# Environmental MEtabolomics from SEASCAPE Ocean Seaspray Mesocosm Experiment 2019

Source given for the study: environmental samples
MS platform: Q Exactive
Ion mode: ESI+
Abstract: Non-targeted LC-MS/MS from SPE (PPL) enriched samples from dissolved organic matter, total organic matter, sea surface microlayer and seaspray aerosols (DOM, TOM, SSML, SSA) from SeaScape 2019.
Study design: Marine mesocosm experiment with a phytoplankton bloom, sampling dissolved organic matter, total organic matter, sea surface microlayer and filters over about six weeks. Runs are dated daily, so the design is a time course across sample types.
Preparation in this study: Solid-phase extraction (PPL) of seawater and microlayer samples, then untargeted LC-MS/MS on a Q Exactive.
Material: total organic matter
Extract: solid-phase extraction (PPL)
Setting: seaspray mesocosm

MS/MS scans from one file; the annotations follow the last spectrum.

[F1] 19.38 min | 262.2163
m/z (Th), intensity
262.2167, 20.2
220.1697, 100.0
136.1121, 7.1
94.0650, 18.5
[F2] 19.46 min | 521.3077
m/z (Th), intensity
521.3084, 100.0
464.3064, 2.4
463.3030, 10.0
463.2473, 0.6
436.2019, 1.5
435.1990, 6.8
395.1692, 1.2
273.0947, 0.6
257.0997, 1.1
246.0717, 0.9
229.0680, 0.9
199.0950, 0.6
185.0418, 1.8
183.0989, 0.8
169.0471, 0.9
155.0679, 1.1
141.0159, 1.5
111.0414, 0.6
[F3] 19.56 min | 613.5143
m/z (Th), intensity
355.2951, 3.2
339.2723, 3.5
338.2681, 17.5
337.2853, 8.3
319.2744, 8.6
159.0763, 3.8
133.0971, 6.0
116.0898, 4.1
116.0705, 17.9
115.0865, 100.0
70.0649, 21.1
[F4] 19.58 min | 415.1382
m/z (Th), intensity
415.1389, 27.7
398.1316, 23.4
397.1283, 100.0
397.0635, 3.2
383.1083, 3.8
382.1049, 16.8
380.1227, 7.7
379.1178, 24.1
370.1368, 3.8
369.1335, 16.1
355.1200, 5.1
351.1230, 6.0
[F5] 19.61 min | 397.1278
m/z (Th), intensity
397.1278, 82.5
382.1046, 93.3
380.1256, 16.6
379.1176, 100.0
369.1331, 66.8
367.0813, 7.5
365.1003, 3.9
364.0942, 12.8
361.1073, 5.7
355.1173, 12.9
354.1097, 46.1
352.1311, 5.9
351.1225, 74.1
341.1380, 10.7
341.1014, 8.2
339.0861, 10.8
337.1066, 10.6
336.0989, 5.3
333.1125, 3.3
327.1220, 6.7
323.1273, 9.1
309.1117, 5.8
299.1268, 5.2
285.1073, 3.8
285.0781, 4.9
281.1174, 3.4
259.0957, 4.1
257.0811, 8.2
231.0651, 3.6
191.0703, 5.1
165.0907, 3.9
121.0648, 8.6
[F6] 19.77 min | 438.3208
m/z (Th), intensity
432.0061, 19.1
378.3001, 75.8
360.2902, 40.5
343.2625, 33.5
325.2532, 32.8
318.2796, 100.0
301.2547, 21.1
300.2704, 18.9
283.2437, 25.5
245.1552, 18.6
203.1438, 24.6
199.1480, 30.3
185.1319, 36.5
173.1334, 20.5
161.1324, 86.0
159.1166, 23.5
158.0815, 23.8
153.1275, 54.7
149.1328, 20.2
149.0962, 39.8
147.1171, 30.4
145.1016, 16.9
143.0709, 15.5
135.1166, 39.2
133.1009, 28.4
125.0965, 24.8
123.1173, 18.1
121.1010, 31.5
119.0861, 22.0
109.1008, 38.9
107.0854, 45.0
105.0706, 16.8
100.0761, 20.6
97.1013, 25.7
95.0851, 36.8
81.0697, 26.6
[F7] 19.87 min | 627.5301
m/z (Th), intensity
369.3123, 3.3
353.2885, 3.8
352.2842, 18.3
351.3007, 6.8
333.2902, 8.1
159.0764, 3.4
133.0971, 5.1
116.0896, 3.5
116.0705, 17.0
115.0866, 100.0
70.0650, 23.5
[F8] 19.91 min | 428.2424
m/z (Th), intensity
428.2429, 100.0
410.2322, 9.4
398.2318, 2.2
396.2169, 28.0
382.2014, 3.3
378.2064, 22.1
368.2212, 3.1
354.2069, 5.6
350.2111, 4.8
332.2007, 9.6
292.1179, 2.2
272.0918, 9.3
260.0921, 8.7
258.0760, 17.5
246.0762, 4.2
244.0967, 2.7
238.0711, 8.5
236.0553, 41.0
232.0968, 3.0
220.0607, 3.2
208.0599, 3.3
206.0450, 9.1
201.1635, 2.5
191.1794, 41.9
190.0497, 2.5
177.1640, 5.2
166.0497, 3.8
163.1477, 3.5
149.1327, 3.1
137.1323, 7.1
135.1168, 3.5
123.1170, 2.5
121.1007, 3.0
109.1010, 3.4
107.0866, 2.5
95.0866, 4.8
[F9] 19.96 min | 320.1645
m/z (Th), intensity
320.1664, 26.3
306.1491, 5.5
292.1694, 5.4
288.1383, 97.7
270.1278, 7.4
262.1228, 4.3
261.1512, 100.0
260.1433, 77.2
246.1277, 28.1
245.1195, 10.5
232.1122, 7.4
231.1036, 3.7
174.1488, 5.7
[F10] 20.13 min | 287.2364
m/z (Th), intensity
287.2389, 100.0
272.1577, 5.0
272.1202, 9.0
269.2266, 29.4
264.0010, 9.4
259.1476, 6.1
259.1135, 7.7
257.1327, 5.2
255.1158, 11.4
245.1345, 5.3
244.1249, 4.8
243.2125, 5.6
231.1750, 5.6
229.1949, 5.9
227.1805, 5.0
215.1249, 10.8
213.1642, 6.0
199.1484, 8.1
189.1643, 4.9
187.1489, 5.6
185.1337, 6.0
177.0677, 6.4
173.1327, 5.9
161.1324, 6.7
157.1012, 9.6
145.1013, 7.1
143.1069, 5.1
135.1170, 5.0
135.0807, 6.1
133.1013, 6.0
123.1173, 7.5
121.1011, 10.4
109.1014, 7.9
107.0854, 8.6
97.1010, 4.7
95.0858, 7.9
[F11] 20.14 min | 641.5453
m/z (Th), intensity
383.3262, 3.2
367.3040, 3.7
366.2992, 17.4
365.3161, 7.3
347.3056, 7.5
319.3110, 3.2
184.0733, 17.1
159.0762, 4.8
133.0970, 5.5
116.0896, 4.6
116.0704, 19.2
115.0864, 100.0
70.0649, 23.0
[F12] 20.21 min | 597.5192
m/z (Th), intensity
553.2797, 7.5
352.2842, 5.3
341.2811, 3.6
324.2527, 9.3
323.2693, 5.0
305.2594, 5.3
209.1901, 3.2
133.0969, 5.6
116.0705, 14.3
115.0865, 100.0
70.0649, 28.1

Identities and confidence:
F1 (262.2163): Ion C17H28NO+, likely [M+H]+ of C17H27NO; structure open.
Assigned peaks: m/z 94.0650 C6H8N+; m/z 136.1121 C9H14N+; m/z 220.1697 C14H22NO+; m/z 262.2167 C17H28NO+ precursor
Possible structures for C17H27NO [M+H]+ (probability): N-(4-propan-2-ylphenyl)octanamide, CCCCCCCC(=O)Nc1ccc(C(C)C)cc1: 0.34; N-(2-propan-2-ylphenyl)octanamide, CCCCCCCC(=O)Nc1ccccc1C(C)C: 0.05; other: 0.61
F2 (521.3077): Ion C27H46NaO8+, likely [M+Na]+ of C27H46O8; structure open. Likely class: Benzene and substituted derivatives.
Assigned peaks: m/z 111.0414 C4H8NaO2+; m/z 141.0159 C4H6NaO4+; m/z 155.0679 C6H12NaO3+; m/z 169.0471 C6H10NaO4+; m/z 183.0989 C8H16NaO3+; m/z 185.0418 C6H10NaO5+; m/z 229.0680 C8H14NaO6+; m/z 257.0997 C10H18NaO6+; m/z 273.0947 C10H18NaO7+; m/z 435.1990 C21H32NaO8+; m/z 463.3030 C25H44NaO6+; m/z 521.3084 C27H46NaO8+ precursor
F3 (613.5143): Ion C35H69N2O6+, likely [M+H]+ of C35H68N2O6; structure open. Likely class: Carboxylic acids and derivatives.
Assigned peaks: m/z 70.0649 C4H8N+; m/z 115.0865 C5H11N2O+; m/z 116.0705 C5H10NO2+; m/z 133.0971 C5H13N2O2+; m/z 319.2744 C20H35N2O+; m/z 337.2853 C20H37N2O2+; m/z 338.2681 C20H36NO3+
Possible structures for C35H68N2O6 [M+H]+ (probability): CC(C)CCCCCCCCCC(O)CC(=O)OC(CCCCCCCCCC(C)C)CC(=O)NC(CCCN)C(=O)O (in silico): 0.13; other: 0.87
F4 (415.1382): Ion C22H23O8+, likely [M+H]+ of C22H22O8; structure open.
Assigned peaks: m/z 351.1230 C21H19O5+; m/z 369.1335 C21H21O6+; m/z 379.1178 C22H19O6+; m/z 382.1049 C21H18O7+•; m/z 397.1283 C22H21O7+; m/z 415.1389 C22H23O8+ precursor
F5 (397.1278): Ion formula C22H21O7+; adduct and structure open. May be an in-source fragment of F4.
Assigned peaks: m/z 121.0648 C8H9O+; m/z 191.0703 C11H11O3+; m/z 257.0811 C15H13O4+; m/z 259.0957 C15H15O4+; m/z 299.1268 C18H19O4+; m/z 309.1117 C19H17O4+; m/z 323.1273 C20H19O4+; m/z 327.1220 C19H19O5+; m/z 337.1066 C20H17O5+; m/z 339.0861 C19H15O6+; m/z 341.1014 C19H17O6+; m/z 341.1380 C20H21O5+; m/z 351.1225 C21H19O5+; m/z 354.1097 C20H18O6+•; m/z 355.1173 C20H19O6+; m/z 361.1073 C22H17O5+; m/z 364.0942 C21H16O6+•; m/z 367.0813 C20H15O7+; m/z 369.1331 C21H21O6+; m/z 379.1176 C22H19O6+; m/z 380.1256 C22H20O6+•; m/z 382.1046 C21H18O7+•; m/z 397.1278 C22H21O7+ precursor
F6 (438.3208): Ion formula C25H44NO5+; adduct and structure open.
Assigned peaks: m/z 81.0697 C6H9+; m/z 95.0851 C7H11+; m/z 97.1013 C7H13+; m/z 100.0761 C5H10NO+; m/z 105.0706 C8H9+; m/z 107.0854 C8H11+; m/z 109.1008 C8H13+; m/z 119.0861 C9H11+; m/z 121.1010 C9H13+; m/z 123.1173 C9H15+; m/z 125.0965 C8H13O+; m/z 133.1009 C10H13+; m/z 135.1166 C10H15+; m/z 143.0709 C7H11O3+; m/z 145.1016 C11H13+; m/z 147.1171 C11H15+; m/z 149.0962 C10H13O+; m/z 149.1328 C11H17+; m/z 153.1275 C10H17O+; m/z 158.0815 C7H12NO3+; m/z 159.1166 C12H15+; m/z 161.1324 C12H17+; m/z 185.1319 C14H17+; m/z 199.1480 C15H19+; m/z 203.1438 C14H19O+; m/z 318.2796 C21H36NO+; m/z 325.2532 C23H33O+; m/z 343.2625 C23H35O2+; m/z 360.2902 C23H38NO2+; m/z 378.3001 C23H40NO3+
F7 (627.5301): Ion C36H71N2O6+, likely [M+H]+ of C36H70N2O6; structure open. Likely class: Carboxylic acids and derivatives.
Assigned peaks: m/z 70.0650 C4H8N+; m/z 115.0866 C5H11N2O+; m/z 116.0705 C5H10NO2+; m/z 133.0971 C5H13N2O2+; m/z 333.2902 C21H37N2O+; m/z 351.3007 C21H39N2O2+; m/z 352.2842 C21H38NO3+
F8 (428.2424): Ion formula C25H34NO5+; adduct and structure open.
Assigned peaks: m/z 109.1010 C8H13+; m/z 121.1007 C9H13+; m/z 123.1170 C9H15+; m/z 135.1168 C10H15+; m/z 137.1323 C10H17+; m/z 149.1327 C11H17+; m/z 163.1477 C12H19+; m/z 166.0497 C8H8NO3+; m/z 177.1640 C13H21+; m/z 190.0497 C10H8NO3+; m/z 191.1794 C14H23+; m/z 201.1635 C15H21+; m/z 206.0450 C10H8NO4+; m/z 208.0599 C10H10NO4+; m/z 220.0607 C11H10NO4+; m/z 232.0968 C13H14NO3+; m/z 236.0553 C11H10NO5+; m/z 238.0711 C11H12NO5+; m/z 244.0967 C14H14NO3+; m/z 246.0762 C13H12NO4+; m/z 258.0760 C14H12NO4+; m/z 260.0921 C14H14NO4+; m/z 272.0918 C15H14NO4+; m/z 292.1179 C15H18NO5+; m/z 332.2007 C23H26NO+; m/z 350.2111 C23H28NO2+; m/z 354.2069 C22H28NO3+; m/z 368.2212 C23H30NO3+; m/z 378.2064 C24H28NO3+; m/z 382.2014 C23H28NO4+; m/z 396.2169 C24H30NO4+; m/z 398.2318 C24H32NO4+; m/z 410.2322 C25H32NO4+; m/z 428.2429 C25H34NO5+ precursor
F9 (320.1645): Ion formula C21H22NO2+; adduct and structure open.
Assigned peaks: m/z 232.1122 C17H14N+; m/z 245.1195 C18H15N+•; m/z 246.1277 C18H16N+; m/z 260.1433 C19H18N+; m/z 261.1512 C19H19N+•; m/z 262.1228 C18H16NO+; m/z 270.1278 C20H16N+; m/z 288.1383 C20H18NO+; m/z 292.1694 C20H22NO+; m/z 306.1491 C20H20NO2+; m/z 320.1664 C21H22NO2+ precursor
F10 (287.2364): Ion formula C20H31O+; adduct and structure open.
Assigned peaks: m/z 95.0858 C7H11+; m/z 97.1010 C7H13+; m/z 107.0854 C8H11+; m/z 109.1014 C8H13+; m/z 121.1011 C9H13+; m/z 123.1173 C9H15+; m/z 133.1013 C10H13+; m/z 135.0807 C9H11O+; m/z 135.1170 C10H15+; m/z 145.1013 C11H13+; m/z 157.1012 C12H13+; m/z 161.1324 C12H17+; m/z 173.1327 C13H17+; m/z 187.1489 C14H19+; m/z 189.1643 C14H21+; m/z 199.1484 C15H19+; m/z 213.1642 C16H21+; m/z 229.1949 C17H25+; m/z 231.1750 C16H23O+; m/z 269.2266 C20H29+; m/z 287.2389 C20H31O+ precursor
F11 (641.5453): Ion C37H73N2O6+, likely [M+H]+ of C37H72N2O6; structure open. Likely class: Carboxylic acids and derivatives.
Assigned peaks: m/z 70.0649 C4H8N+; m/z 115.0864 C5H11N2O+; m/z 116.0704 C5H10NO2+; m/z 133.0970 C5H13N2O2+; m/z 159.0762 C6H11N2O3+; m/z 184.0733 C9H12O4+•; m/z 347.3056 C22H39N2O+; m/z 365.3161 C22H41N2O2+; m/z 366.2992 C22H40NO3+
F12 (597.5192): Ion C35H69N2O5+, likely [M+H]+ of C35H68N2O5; structure open. Likely class: Carboxylic acids and derivatives.
Assigned peaks: m/z 70.0649 C4H8N+; m/z 115.0865 C5H11N2O+; m/z 116.0705 C5H10NO2+; m/z 133.0969 C5H13N2O2+; m/z 305.2594 C19H33N2O+; m/z 323.2693 C19H35N2O2+; m/z 324.2527 C19H34NO3+; m/z 352.2842 C21H38NO3+
Possible structures for C35H68N2O5 [M+H]+ (probability): CCCCCCCCCCCCCCCC(=O)OC(CCCCCCCCCCC)CC(=O)NC(CCCN)C(=O)O (in silico): 0.17; CCCCCCCCCCCCCCCC(=O)OC(CCCCCC)CCCCCCC(=O)NC(CCCN)C(=O)O: 0.13; other: 0.70
